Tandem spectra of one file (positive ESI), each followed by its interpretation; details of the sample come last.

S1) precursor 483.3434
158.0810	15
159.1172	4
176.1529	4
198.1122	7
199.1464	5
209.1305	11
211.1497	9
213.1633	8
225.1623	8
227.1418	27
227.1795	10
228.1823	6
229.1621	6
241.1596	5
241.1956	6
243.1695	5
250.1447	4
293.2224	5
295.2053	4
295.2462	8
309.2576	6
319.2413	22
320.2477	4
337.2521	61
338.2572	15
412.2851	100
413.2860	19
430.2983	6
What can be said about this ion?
C26H43NO6, [M+NH4]+: glycocholic acid or an isomer (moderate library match). C1(C(C)CCC(=O)NCC(=O)O)CCC2C3C(O)CC4CC(O)CCC4(C)C3CC(O)C12C. RT 279 s.
Peak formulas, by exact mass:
  412.2851: C26H38NO3+ (loss of H9NO3)
  337.2521: C24H33O+ (loss of C2H14N2O5)
  319.2413: C24H31+ (loss of C2H16N2O6)
  309.2576: C23H33+ (loss of C3H14N2O6)
  293.2224: C17H29N2O2+ (loss of C9H18O4)
  243.1695: C12H23N2O3+
  241.1956: C18H25+
  241.1596: C17H21O+
  227.1795: C17H23+
  227.1418: C16H19O+
  225.1623: C17H21+
  213.1633: C16H21+
  198.1122: C10H16NO3+
  159.1172: C12H15+
  158.0810: C7H12NO3+

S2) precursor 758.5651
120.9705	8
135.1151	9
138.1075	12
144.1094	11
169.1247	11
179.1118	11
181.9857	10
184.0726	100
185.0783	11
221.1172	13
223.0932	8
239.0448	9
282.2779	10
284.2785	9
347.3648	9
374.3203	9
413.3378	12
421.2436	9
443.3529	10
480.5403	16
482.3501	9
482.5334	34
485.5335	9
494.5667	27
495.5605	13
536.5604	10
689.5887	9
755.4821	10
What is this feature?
Lipid: PC 34:2 (C42H80NO8P, [M+H]+). RT 776 s.
Peak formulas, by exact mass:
  494.5667: C34H72N+
  347.3648: C25H47+
  282.2779: C18H36NO+
  221.1172: C13H17O3+
  184.0726: C5H15NO4P+
  181.9857: C3H5NO6P+

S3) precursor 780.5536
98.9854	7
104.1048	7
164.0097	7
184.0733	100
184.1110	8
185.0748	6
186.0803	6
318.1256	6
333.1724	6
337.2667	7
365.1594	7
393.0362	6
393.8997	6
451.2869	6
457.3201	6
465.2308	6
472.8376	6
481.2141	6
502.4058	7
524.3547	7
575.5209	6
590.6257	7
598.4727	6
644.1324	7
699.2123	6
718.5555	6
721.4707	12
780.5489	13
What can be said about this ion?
Level 3: PC 36:5 | C44H78NO8P | [M+H]+. Sum composition; the individual chains are not resolved. RT 413 s.
Peak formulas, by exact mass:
  780.5489: C44H79NO8P+ (precursor)
  718.5555: C43H77NO5P+ (loss of CH2O3)
  184.1110: C13H14N+
  184.0733: C5H15NO4P+
  164.0097: C4H7NO4P+

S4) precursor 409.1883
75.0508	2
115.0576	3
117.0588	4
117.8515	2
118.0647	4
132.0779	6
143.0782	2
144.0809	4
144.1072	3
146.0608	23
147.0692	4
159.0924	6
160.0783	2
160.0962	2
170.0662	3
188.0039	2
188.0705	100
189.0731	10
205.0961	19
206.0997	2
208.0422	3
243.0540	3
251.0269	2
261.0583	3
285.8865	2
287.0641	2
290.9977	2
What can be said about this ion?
Composition C22H25N4O4+; not identified further. Confidence 0.99. RT 97 s.
Ranked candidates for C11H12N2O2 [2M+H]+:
  Tryptophan, NC(Cc1c[nH]c2ccccc12)C(=O)O, p=30%
  something else, p=70%
Peak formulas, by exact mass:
  205.0961: C11H13N2O2+
  188.0705: C11H10NO2+
  159.0924: C10H11N2+
  146.0608: C9H8NO+
  118.0647: C8H8N+

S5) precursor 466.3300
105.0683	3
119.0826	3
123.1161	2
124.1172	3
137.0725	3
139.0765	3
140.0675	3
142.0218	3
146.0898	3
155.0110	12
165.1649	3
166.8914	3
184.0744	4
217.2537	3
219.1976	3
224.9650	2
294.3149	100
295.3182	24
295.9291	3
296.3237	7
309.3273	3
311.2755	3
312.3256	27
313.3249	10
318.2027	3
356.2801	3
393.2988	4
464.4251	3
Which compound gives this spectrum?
Ion C23H49NO6P+, likely [M+H]+ of C23H48NO6P; structure open. Confidence 0.93. RT 426 s.
Ranked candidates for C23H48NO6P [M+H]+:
  CCCCCCCCC=CCCCCCCCCNCCOP(=O)(O)OCC(O)CO (in silico), p=9%
  something else, p=91%
Peak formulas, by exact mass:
  312.3256: C20H42NO+ (loss of C3H7O5P)
  294.3149: C20H40N+ (loss of C3H9O6P)
  155.0110: C3H8O5P+

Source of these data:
Study organism: Pseudomonas aeruginosa group
Instrument: maXis
Study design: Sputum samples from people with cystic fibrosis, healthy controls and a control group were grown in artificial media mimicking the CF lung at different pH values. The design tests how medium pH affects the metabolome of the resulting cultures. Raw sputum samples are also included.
Setting: pH 7.5
Material: sputum culture in artificial CF medium
Project: WinCF pH Experiments
Keywords: cystic fibrosis
